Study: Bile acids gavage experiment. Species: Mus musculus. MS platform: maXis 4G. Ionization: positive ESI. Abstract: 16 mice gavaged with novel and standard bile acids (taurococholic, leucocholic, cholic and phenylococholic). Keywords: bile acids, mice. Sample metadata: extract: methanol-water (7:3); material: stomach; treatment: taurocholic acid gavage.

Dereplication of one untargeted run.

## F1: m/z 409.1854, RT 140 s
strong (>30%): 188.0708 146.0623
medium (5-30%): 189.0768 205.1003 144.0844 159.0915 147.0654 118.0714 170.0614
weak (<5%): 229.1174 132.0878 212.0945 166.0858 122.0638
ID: Composition C22H25N4O4+; not identified further. Likely class: Indoles and derivatives. Estimated probability 0.99.
Annotated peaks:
  159.0915 C10H11N2+
  166.0858 C9H12NO2+
  188.0708 C11H10NO2+
  229.1174 C10H17N2O4+
Ranked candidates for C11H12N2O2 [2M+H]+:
  Tryptophan, NC(Cc1c[nH]c2ccccc12)C(=O)O, p=30%
  none of these, p=70%

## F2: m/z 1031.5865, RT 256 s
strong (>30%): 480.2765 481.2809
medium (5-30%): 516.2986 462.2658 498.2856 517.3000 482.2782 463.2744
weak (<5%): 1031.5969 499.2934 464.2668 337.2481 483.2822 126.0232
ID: Composition C52H91N2O14S2+; not identified further. Likely class: Steroids and steroid derivatives. Estimated probability 1.00.

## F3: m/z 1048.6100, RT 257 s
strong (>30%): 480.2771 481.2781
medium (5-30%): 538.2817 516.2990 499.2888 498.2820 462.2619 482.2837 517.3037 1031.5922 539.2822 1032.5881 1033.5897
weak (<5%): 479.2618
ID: Composition C52H94N3O14S2+; not identified further. This ion alone may not settle the call. Estimated probability 0.98.
Annotated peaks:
  1031.5922 C52H91N2O14S2+ (NH3 lost)
  1032.5881 C51H90N3O14S2+ (CH4 lost)

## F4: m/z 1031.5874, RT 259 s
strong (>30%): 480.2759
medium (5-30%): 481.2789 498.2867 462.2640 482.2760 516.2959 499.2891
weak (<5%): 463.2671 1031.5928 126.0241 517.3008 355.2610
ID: Composition C52H91N2O14S2+; not identified further. Likely class: Steroids and steroid derivatives. Estimated probability 1.00.
Annotated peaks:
  462.2640 C29H36NO4+
  1031.5928 C52H91N2O14S2+ (precursor)

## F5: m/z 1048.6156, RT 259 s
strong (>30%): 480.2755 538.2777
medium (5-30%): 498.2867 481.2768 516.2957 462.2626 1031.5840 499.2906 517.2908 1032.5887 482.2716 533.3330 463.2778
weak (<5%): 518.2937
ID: Composition C52H94N3O14S2+; not identified further. This ion alone may not settle the call. Estimated probability 0.93.
Annotated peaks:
  463.2778 C29H39N2OS+
  1032.5887 C51H90N3O14S2+ (CH4 lost)

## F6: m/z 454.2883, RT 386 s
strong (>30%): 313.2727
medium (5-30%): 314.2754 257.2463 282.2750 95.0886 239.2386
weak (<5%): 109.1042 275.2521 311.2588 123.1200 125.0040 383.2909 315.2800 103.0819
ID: LPE 16:0, C21H44NO7P, [M+H]+; lysophosphatidylethanolamine by its class-specific fragments.
Annotated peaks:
  313.2727 C19H37O3+

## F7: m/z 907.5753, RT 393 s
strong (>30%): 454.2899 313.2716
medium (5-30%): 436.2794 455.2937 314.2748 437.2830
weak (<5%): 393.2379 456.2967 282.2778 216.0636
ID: Composition C42H89N2O14P2+; not identified further. Likely class: Glycerophospholipids. Estimated probability 1.00.
Annotated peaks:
  393.2379 C21H33N2O5+

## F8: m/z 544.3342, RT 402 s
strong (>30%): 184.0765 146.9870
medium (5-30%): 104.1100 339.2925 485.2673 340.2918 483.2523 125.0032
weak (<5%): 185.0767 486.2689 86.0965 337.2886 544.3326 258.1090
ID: Composition C26H52NNaO7P+; not identified further. Likely class: Glycerophospholipids. Estimated probability 0.95.
Annotated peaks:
  184.0765 C12H10NO+
  339.2925 C24H37N+•
  544.3326 C26H52NNaO7P+ (precursor)

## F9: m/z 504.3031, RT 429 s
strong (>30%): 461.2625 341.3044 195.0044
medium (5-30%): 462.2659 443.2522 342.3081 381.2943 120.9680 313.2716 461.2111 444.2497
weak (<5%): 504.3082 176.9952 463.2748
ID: [M+Na]+ of LPE 18:0, C23H48NO7P. Estimated probability 0.93.
Annotated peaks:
  120.9680 C2H2O4P+
  341.3044 C21H41O3+
  443.2522 C21H41NaO6P+ (C2H7NO lost)
  444.2497 C20H40NNaO6P+ (C3H8O lost)
  461.2625 C21H43NaO7P+ (C2H5N lost)
  504.3082 C23H48NNaO7P+ (precursor)

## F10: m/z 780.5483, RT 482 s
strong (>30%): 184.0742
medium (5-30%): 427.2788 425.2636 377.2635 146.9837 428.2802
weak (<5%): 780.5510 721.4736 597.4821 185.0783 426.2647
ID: Ion C44H79NO8P+, likely [M+H]+ of C44H78NO8P; structure open. Likely class: Glycerophospholipids. Estimated probability 1.00.
Annotated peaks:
  146.9837 C4H4O4P+
  184.0742 C5H15NO4P+
  780.5510 C44H79NO8P+ (precursor)

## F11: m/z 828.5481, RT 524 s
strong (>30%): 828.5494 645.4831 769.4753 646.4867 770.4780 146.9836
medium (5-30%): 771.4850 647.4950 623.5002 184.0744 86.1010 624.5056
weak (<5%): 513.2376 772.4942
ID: Composition C46H80NNaO8P+; not identified further. Likely class: Glycerophospholipids. Estimated probability 0.98.
Annotated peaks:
  146.9836 C4H4O4P+
  769.4753 C43H71NaO8P+ (C3H9N lost)
  771.4850 C42H71NNaO8P+•
  828.5494 C46H80NNaO8P+ (precursor)

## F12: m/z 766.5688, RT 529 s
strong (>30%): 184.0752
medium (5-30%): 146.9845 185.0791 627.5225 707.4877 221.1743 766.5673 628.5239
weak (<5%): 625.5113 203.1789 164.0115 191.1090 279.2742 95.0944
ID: Composition C44H81NO7P+; not identified further. Likely class: Glycerophospholipids. Estimated probability 0.98.
Annotated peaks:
  146.9845 C4H4O4P+
  184.0752 C12H10NO+
  203.1789 C15H23+
  221.1743 C11H25O4+
  766.5673 C44H81NO7P+ (precursor)

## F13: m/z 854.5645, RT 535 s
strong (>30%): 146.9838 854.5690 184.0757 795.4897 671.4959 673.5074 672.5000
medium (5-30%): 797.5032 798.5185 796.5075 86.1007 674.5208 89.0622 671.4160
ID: Ion C48H82NNaO8P+, likely [M+Na]+ of C48H82NO8P; structure open. Likely class: Glycerophospholipids. Estimated probability 0.92.
Annotated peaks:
  146.9838 C4H4O4P+
  184.0757 C12H10NO+
  854.5690 C48H82NNaO8P+ (precursor)

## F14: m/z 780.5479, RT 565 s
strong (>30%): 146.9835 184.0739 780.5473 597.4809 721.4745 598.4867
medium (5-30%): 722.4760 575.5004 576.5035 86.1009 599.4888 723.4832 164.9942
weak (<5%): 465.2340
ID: Composition C42H80NNaO8P+; not identified further. Estimated probability 0.98.
Annotated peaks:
  146.9835 C4H4O4P+
  575.5004 C35H68NaO4+
  780.5473 C42H80NNaO8P+ (precursor)

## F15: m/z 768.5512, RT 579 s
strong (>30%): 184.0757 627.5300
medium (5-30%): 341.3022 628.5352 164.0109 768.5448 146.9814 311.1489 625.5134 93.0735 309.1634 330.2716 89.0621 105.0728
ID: Composition C43H79NO8P+; not identified further. Likely class: Glycerophospholipids. Estimated probability 0.95.
Annotated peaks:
  164.0109 C4H7NO4P+
  184.0757 C12H10NO+
  309.1634 C24H21+

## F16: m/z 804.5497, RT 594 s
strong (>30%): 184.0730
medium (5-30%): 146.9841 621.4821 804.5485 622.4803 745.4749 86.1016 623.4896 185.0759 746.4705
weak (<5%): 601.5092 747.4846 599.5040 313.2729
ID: [M+H]+ of PC 38:7, C46H78NO8P. Estimated probability 0.92.
Annotated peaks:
  146.9841 C4H4O4P+
  184.0730 C5H15NO4P+
  622.4803 C33H69NO7P+
  804.5485 C46H79NO8P+ (precursor)

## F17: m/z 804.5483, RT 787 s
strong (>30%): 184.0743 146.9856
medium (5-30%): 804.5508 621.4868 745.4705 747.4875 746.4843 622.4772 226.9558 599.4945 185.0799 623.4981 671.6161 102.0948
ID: Composition C44H80NNaO8P+; not identified further. Estimated probability 0.98.
Annotated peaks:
  746.4843 C41H72NaO8P+•
  804.5508 C44H80NNaO8P+ (precursor)
